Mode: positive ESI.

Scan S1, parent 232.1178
86.061 5 C4H8NO+ loss of C6H10O4
87.045 100 C4H7O2+ loss of C6H11NO3
88.049 5
101.061 2
112.077 1
130.086 4 C6H12NO2+ loss of C4H6O3
158.083 3
172.097 54 C8H14NO3+ loss of C2H4O2
173.101 4
188.092 10 C8H14NO4+ loss of C2H4O
Assignment: Ion C10H18NO5+, likely [M+H]+ of C10H17NO5; structure open. Class: Carboxylic acids and derivatives. It comes off at 6.0 min.
Ranked candidates for C10H17NO5 [M+H]+: 2-[acetyl(2-acetyloxyethyl)amino]ethyl acetate, CC(=O)OCCN(CCOC(C)=O)C(C)=O (0.32); none of these (0.68)

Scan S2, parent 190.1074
87.045 100 C4H7O2+ loss of C4H9NO2
88.049 5
88.077 1
101.061 1
116.071 1
130.086 39 C6H12NO2+ loss of C2H4O2
131.091 3
133.066 1
148.099 1
149.025 2
190.108 12 C8H16NO4+ (precursor)
Assignment: Composition C8H16NO4+; not identified further. It comes off at 6.0 min.

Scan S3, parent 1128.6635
144.102 63 C7H14NO2+
154.122 19 C9H16NO+
172.097 43 C8H14NO3+
172.133 95 C9H18NO2+
173.136 8
182.117 16 C10H16NO2+
200.128 39 C10H18NO3+
272.149 33 C13H22NO5+
325.212 13 C17H29N2O4+
343.222 100 C17H31N2O5+
344.225 17
371.217 27 C18H31N2O6+
372.220 5
443.234 5
514.312 12
542.348 6
713.432 6
1083.642 6 C53H91N6O17+ loss of CH3NO
Assignment: [M+NH4]+, C54H90N6O18, CC1OC(=O)C(C(C)C)NC(=O)C(C(C)C)OC(=O)C(C(C)C)NC(=O)C(C)OC(=O)C(C(C)C)NC(=O)C(C(C)C)OC(=O)C(C(C)C)NC(=O)C(C)OC(=O)C(C(C)C)NC(=O)C(C(C)C)OC(=O)C(C(C)C)NC1=O, valinomycin [level 2]. It comes off at 6.1 min.

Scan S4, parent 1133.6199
144.102 13 C7H14NO2+
145.105 5
172.097 7 C8H14NO3+
172.133 19 C9H18NO2+
173.137 10
200.128 7 C10H18NO3+
201.132 5 C6H18N4NaO2+
294.131 18
321.142 10
343.222 11
344.225 12 C24H28N2+•
345.228 10
393.199 10
421.194 17
493.253 5
520.263 9
592.304 7
1133.619 100 C54H90N6NaO18+ (precursor)
Assignment: Ion C54H90N6NaO18+, likely [M+Na]+ of C54H90N6O18; structure open. It comes off at 6.1 min.
Ranked candidates for C54H90N6O18 [M+Na]+: valinomycin, CC1OC(=O)C(C(C)C)N=C(O)C(C(C)C)OC(=O)C(C(C)C)N=C(O)C(C)OC(=O)C(C(C)C)N=C(O)C(C(C)C)OC(=O)C(C(C)C)N=C(O)C(C)OC(=O)C(C(C)C)N=C(O)C(C(C)C)OC(=O)C(C(C)C)N=C1O (0.11); CC1OC(=O)C(C(C)C)NC(=O)C(C(C)C)NC(=O)C(C(C)C)OC(=O)C(C)OC(=O)C(C(C)C)NC(=O)C(C(C)C)OC(=O)C(C(C)C)NC(=O)C(C)OC(=O)C(C(C)C)NC(=O)C(C(C)C)OC(=O)C(C(C)C)NC1=O (0.04); CC1NC(=O)C(C(C)C)OC(=O)C(C(C)C)NC(=O)C(C(C)C)OC(=O)C(C)NC(=O)C(C(C)C)OC(=O)C(C(C)C)NC(=O)C(C(C)C)OC(=O)C(C)NC(=O)C(C(C)C)OC(=O)C(C(C)C)NC(=O)C(C(C)C)OC1=O (in silico) (0.03); none of these (0.82)

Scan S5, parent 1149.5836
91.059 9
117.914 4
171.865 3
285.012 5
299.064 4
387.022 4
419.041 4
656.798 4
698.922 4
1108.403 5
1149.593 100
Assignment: No confident match or formula. It comes off at 6.1 min.

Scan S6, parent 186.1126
87.045 85 C4H7O2+ loss of C5H9NO
88.022 1
88.048 5
100.076 4
101.060 100 C5H9O2+ loss of C4H7NO
102.063 6
121.966 3
123.964 1
126.091 2
186.112 46 C9H16NO3+ (precursor)
Assignment: Composition C9H16NO3+; not identified further. It comes off at 6.1 min.

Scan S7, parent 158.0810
86.061 35 C4H8NO+ loss of C3H4O2
87.045 1
87.064 2
90.977 15
112.076 7 C6H10NO+ loss of CH2O2
113.079 1
130.086 1
158.081 100 C7H12NO3+ (precursor)
Assignment: Composition C7H12NO3+; not identified further. It comes off at 6.1 min.

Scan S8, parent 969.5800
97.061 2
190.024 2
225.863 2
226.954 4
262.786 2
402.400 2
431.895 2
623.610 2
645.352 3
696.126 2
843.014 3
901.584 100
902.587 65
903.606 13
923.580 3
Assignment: Unknown. It comes off at 6.2 min.

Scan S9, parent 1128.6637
144.102 58 C7H14NO2+
154.122 17 C9H16NO+
172.097 40 C8H14NO3+
172.133 90 C9H18NO2+
173.136 8
182.117 16 C10H16NO2+
200.128 38 C10H18NO3+
272.149 33 C13H22NO5+
325.212 13 C17H29N2O4+
343.222 100 C17H31N2O5+
344.225 18
371.217 29 C18H31N2O6+
372.221 6
443.234 6
514.312 13
542.348 7
713.432 6
1083.642 6 C53H91N6O17+ loss of CH3NO
Assignment: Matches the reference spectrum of valinomycin. Formula C54H90N6O18, ion [M+NH4]+, structure CC1OC(=O)C(C(C)C)NC(=O)C(C(C)C)OC(=O)C(C(C)C)NC(=O)C(C)OC(=O)C(C(C)C)NC(=O)C(C(C)C)OC(=O)C(C(C)C)NC(=O)C(C)OC(=O)C(C(C)C)NC(=O)C(C(C)C)OC(=O)C(C(C)C)NC1=O. It comes off at 6.2 min.

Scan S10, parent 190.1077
87.045 100 C4H7O2+ loss of C4H9NO2
88.048 5
88.076 3
90.978 2
120.987 4
130.086 38 C6H12NO2+ loss of C2H4O2
131.090 3
148.099 2
148.982 3
149.025 2
190.108 10 C8H16NO4+ (precursor)
Assignment: Composition C8H16NO4+; not identified further. Class: Carboxylic acids and derivatives. It comes off at 6.2 min.

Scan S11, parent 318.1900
87.045 4
90.978 1
113.060 100 C6H9O2+
114.063 7
148.832 1
181.951 1
233.156 1
277.147 1
Assignment: Ion C15H28NO6+, likely [M+NH4]+ of C15H24O6; structure open. It comes off at 6.2 min.
Ranked candidates for C15H24O6 [M+NH4]+: 2-[2-(2-prop-2-enoyloxypropoxy)propoxy]propyl prop-2-enoate, C=CC(=O)OCC(C)OCC(C)OCC(C)OC(=O)C=C (0.23); C=CC(=O)OCC(C)OCC(C)OC(C)COC(=O)C=C (0.13); C=CC(=O)OC(C)COCC(C)OCC(C)OC(=O)C=C (0.08); C=CC(=O)OCC(C)OC(C)COCC(C)OC(=O)C=C (0.03); 3-[3-(3-prop-2-enoyloxypropoxy)propoxy]propyl prop-2-enoate, C=CC(=O)OCCCOCCCOCCCOC(=O)C=C (0.03); none of these (0.50)

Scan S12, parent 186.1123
86.061 1
87.045 85 C4H7O2+ loss of C5H9NO
88.048 5
100.076 4 C5H10NO+ loss of C4H6O2
101.060 100 C5H9O2+ loss of C4H7NO
102.063 7
121.966 2
123.965 1
126.091 2
186.112 49 C9H16NO3+ (precursor)
Assignment: Composition C9H16NO3+; not identified further. It comes off at 6.2 min.

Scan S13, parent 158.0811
86.061 34 C4H8NO+ loss of C3H4O2
87.045 1
87.064 2
90.977 12
112.076 6 C6H10NO+ loss of CH2O2
113.079 1
130.086 1
158.081 100 C7H12NO3+ (precursor)
Assignment: Composition C7H12NO3+; not identified further. It comes off at 6.2 min.

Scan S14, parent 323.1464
81.071 1
87.045 2
90.973 1
90.978 3 C3NaO2+
91.929 1
95.087 1
113.950 1
121.103 1
186.115 2
217.109 1
218.112 1
251.125 11 C12H20NaO4+ loss of C3H4O2
252.132 2
255.059 1
256.976 1
305.251 1
307.265 1
323.146 100 C15H24NaO6+ (precursor)
Assignment: Ion C15H24NaO6+, likely [M+Na]+ of C15H24O6; structure open. This ion alone may not settle the call. It comes off at 6.2 min.

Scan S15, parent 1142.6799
144.102 98 C7H14NO2+
154.122 19 C9H16NO+
168.138 11 C10H18NO+
172.097 69 C8H14NO3+
172.133 97 C9H18NO2+
182.118 19 C10H16NO2+
186.149 56 C10H20NO2+
200.128 42 C10H18NO3+
214.144 21 C11H20NO3+
272.149 39 C13H22NO5+
286.164 11 C14H24NO5+
325.212 13 C17H29N2O4+
343.222 100 C17H31N2O5+
344.226 18
357.238 49 C18H33N2O5+
371.217 26 C18H31N2O6+
385.233 11 C19H33N2O6+
514.310 11
Assignment: Level 3: related to the [M+NH4]+ ion of valinomycin, CC1OC(=O)C(C(C)C)NC(=O)C(C(C)C)OC(=O)C(C(C)C)NC(=O)C(C)OC(=O)C(C(C)C)NC(=O)C(C(C)C)OC(=O)C(C(C)C)NC(=O)C(C)OC(=O)C(C(C)C)NC(=O)C(C(C)C)OC(=O)C(C(C)C)NC1=O, with +CH2 (+14.0157 Da). So [M+NH4]+ of C55H92N6O18. The link is tentative. It comes off at 6.3 min.

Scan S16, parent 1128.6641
144.102 62 C7H14NO2+
154.122 18 C9H16NO+
172.097 45 C8H14NO3+
172.133 100 C9H18NO2+
173.136 8
182.117 16 C10H16NO2+
200.128 41 C10H18NO3+
272.149 32 C13H22NO5+
325.212 12 C17H29N2O4+
343.222 100 C17H31N2O5+
344.226 18
371.217 27 C18H31N2O6+
372.220 6
514.311 14
542.348 6
713.433 7
1083.641 9 C53H91N6O17+ loss of CH3NO
1084.644 6
Assignment: [M+NH4]+, C54H90N6O18, C1(=O)NC(C(C)C)C(=O)OC(C(C)C)C(=O)NC(C(C)C)C(=O)OC(C)C(=O)NC(C(C)C)C(=O)OC(C(C)C)C(=O)NC(C(C)C)C(=O)OC(C)C(=O)NC(C(C)C)C(=O)OC(C(C)C)C(=O)NC(C(C)C)C(=O)OC1C, valinomycin [level 2]. It comes off at 6.3 min.

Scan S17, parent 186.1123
86.060 1
87.045 87 C4H7O2+ loss of C5H9NO
88.048 5
100.076 4 C5H10NO+ loss of C4H6O2
101.060 100 C5H9O2+ loss of C4H7NO
102.063 7
121.966 2
126.091 2
186.112 48 C9H16NO3+ (precursor)
Assignment: Composition C9H16NO3+; not identified further. It comes off at 6.3 min.

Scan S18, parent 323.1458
81.071 1
87.045 1
90.978 4 C3NaO2+
95.087 1
101.061 1
113.061 1
158.965 1
172.098 1
184.983 1
189.016 1
189.052 1 C9H10NaO3+ loss of C6H14O3
217.110 1
251.125 13 C12H20NaO4+ loss of C3H4O2
252.133 2
255.062 2
279.124 1
287.240 1
323.146 100 C15H24NaO6+ (precursor)
Assignment: Ion C15H24NaO6+, likely [M+Na]+ of C15H24O6; structure open. This ion alone may not settle the call. It comes off at 6.3 min.

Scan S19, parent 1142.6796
86.097 12 C5H12N+
144.102 82 C7H14NO2+
154.122 20 C9H16NO+
172.097 58 C8H14NO3+
172.133 97 C9H18NO2+
173.136 9
182.117 16 C10H16NO2+
186.149 45 C10H20NO2+
200.128 40 C10H18NO3+
214.143 15 C11H20NO3+
272.149 44 C13H22NO5+
325.212 12 C17H29N2O4+
343.222 100 C17H31N2O5+
344.225 18
357.238 47 C18H33N2O5+
371.217 28 C18H31N2O6+
385.233 10 C19H33N2O6+
514.312 11
Assignment: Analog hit: valinomycin | CC1OC(=O)C(C(C)C)NC(=O)C(C(C)C)OC(=O)C(C(C)C)NC(=O)C(C)OC(=O)C(C(C)C)NC(=O)C(C(C)C)OC(=O)C(C(C)C)NC(=O)C(C)OC(=O)C(C(C)C)NC(=O)C(C(C)C)OC(=O)C(C(C)C)NC1=O | [M+NH4]+ | delta +14.0157 | +CH2. Likely C55H92N6O18, observed as [M+NH4]+. Treat the relationship as a lead only. It comes off at 6.3 min.

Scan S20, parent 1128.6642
144.102 63 C7H14NO2+
154.123 19 C9H16NO+
172.097 43 C8H14NO3+
172.133 98 C9H18NO2+
173.137 8
182.118 15 C10H16NO2+
200.128 40 C10H18NO3+
272.149 31 C13H22NO5+
325.211 14 C17H29N2O4+
343.222 100 C17H31N2O5+
344.225 19
371.217 28 C18H31N2O6+
443.235 6
514.311 12
542.348 6
713.430 7
1083.640 8 C53H91N6O17+ loss of CH3NO
1084.642 6 C52H90N7O17+ loss of C2H4O
Assignment: Level 2: valinomycin | C54H90N6O18 | [M+NH4]+ | CC1OC(=O)C(C(C)C)NC(=O)C(C(C)C)OC(=O)C(C(C)C)NC(=O)C(C)OC(=O)C(C(C)C)NC(=O)C(C(C)C)OC(=O)C(C(C)C)NC(=O)C(C)OC(=O)C(C(C)C)NC(=O)C(C(C)C)OC(=O)C(C(C)C)NC1=O. It comes off at 6.4 min.

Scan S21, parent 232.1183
86.061 4
87.045 100 C4H7O2+ loss of C6H11NO3
88.048 5
90.978 3
101.061 1
130.088 4
158.083 4
172.097 51 C8H14NO3+ loss of C2H4O2
173.100 6
174.130 3
188.092 11 C8H14NO4+ loss of C2H4O
191.031 2
Assignment: Ion C10H18NO5+, likely [M+H]+ of C10H17NO5; structure open. It comes off at 6.4 min.
Ranked candidates for C10H17NO5 [M+H]+: 2-[acetyl(2-acetyloxyethyl)amino]ethyl acetate, CC(=O)OCCN(CCOC(C)=O)C(C)=O (0.48); none of these (0.52)

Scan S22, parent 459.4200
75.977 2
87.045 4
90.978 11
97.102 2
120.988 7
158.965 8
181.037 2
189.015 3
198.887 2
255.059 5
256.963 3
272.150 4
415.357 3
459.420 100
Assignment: Unassigned. It comes off at 6.4 min.

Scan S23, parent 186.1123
86.060 1
87.045 86 C4H7O2+ loss of C5H9NO
88.048 5
100.076 4 C5H10NO+ loss of C4H6O2
101.060 100 C5H9O2+ loss of C4H7NO
102.063 7
112.076 1
121.966 2
126.091 2
186.112 47 C9H16NO3+ (precursor)
Assignment: Composition C9H16NO3+; not identified further. It comes off at 6.4 min.

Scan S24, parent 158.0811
86.060 35 C4H8NO+ loss of C3H4O2
87.064 2
88.113 1
90.977 13
112.076 7 C6H10NO+ loss of CH2O2
130.086 1
158.081 100 C7H12NO3+ (precursor)
Assignment: Composition C7H12NO3+; not identified further. It comes off at 6.4 min.

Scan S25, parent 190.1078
87.045 100 C4H7O2+ loss of C4H9NO2
88.049 6
88.077 2
90.978 2
101.061 1
116.072 1
120.989 3
130.086 35 C6H12NO2+ loss of C2H4O2
131.090 4
148.984 2
190.108 10 C8H16NO4+ (precursor)
Assignment: Composition C8H16NO4+; not identified further. It comes off at 6.4 min.

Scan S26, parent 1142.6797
144.102 92 C7H14NO2+
154.122 18 C9H16NO+
168.138 13 C10H18NO+
172.097 66 C8H14NO3+
172.133 99 C9H18NO2+
182.117 17 C10H16NO2+
186.149 54 C10H20NO2+
200.128 41 C10H18NO3+
214.144 19 C11H20NO3+
272.149 34 C13H22NO5+
286.164 15 C14H24NO5+
325.212 13 C17H29N2O4+
343.222 100 C17H31N2O5+
344.225 19
357.238 46 C18H33N2O5+
371.217 26 C18H31N2O6+
385.233 12 C19H33N2O6+
514.311 13
Assignment: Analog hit: valinomycin | CC1OC(=O)C(C(C)C)NC(=O)C(C(C)C)OC(=O)C(C(C)C)NC(=O)C(C)OC(=O)C(C(C)C)NC(=O)C(C(C)C)OC(=O)C(C(C)C)NC(=O)C(C)OC(=O)C(C(C)C)NC(=O)C(C(C)C)OC(=O)C(C(C)C)NC1=O | [M+NH4]+ | delta +14.0157 | +CH2. Ion C55H96N7O18+, neutral C55H92N6O18. The scaffold is a hypothesis. It comes off at 6.5 min.

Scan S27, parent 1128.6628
144.102 58 C7H14NO2+
154.123 18 C9H16NO+
172.097 38 C8H14NO3+
172.133 85 C9H18NO2+
173.139 7
182.117 14 C10H16NO2+
200.128 37 C10H18NO3+
272.149 32 C13H22NO5+
325.212 10 C17H29N2O4+
343.222 100 C17H31N2O5+
344.226 20
371.217 25 C18H31N2O6+
372.228 6 C21H30N3O3+
514.312 15
515.324 6
542.355 6
713.433 8
1083.663 6
Assignment: [M+NH4]+ of C54H90N6O18. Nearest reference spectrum valinomycin, O1C(=O)C(C(C)C)NC(=O)C(C)OC(=O)C(C(C)C)NC(=O)C(C(C)C)OC(=O)C(C(C)C)NC(=O)C(C)OC(=O)C(C(C)C)NC(=O)C(C(C)C)OC(=O)C(C(C)C)NC(=O)C(C)OC(=O)C(C(C)C)NC(=O)C1C(C)C; the fit is partial, so an isomer is as likely. It comes off at 6.5 min.

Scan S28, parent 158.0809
86.061 31 C4H8NO+ loss of C3H4O2
87.064 2
90.977 25
112.076 6 C6H10NO+ loss of CH2O2
113.079 1
130.086 1
158.081 100 C7H12NO3+ (precursor)
Assignment: Composition C7H12NO3+; not identified further. It comes off at 6.5 min.

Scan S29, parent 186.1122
86.061 1
87.045 86 C4H7O2+ loss of C5H9NO
88.048 4
100.076 5 C5H10NO+ loss of C4H6O2
101.060 100 C5H9O2+ loss of C4H7NO
102.063 7
121.966 2
123.964 1
126.092 2
186.112 47 C9H16NO3+ (precursor)
Assignment: Composition C9H16NO3+; not identified further. It comes off at 6.5 min.

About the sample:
Organism or sample type: Rothia sp.
Instrument: Q-Exactive
Preparation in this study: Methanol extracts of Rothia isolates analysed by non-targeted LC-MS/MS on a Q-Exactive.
Sample metadata: strain: isolate 4; extract: methanol
Dataset: Rothia Isolates
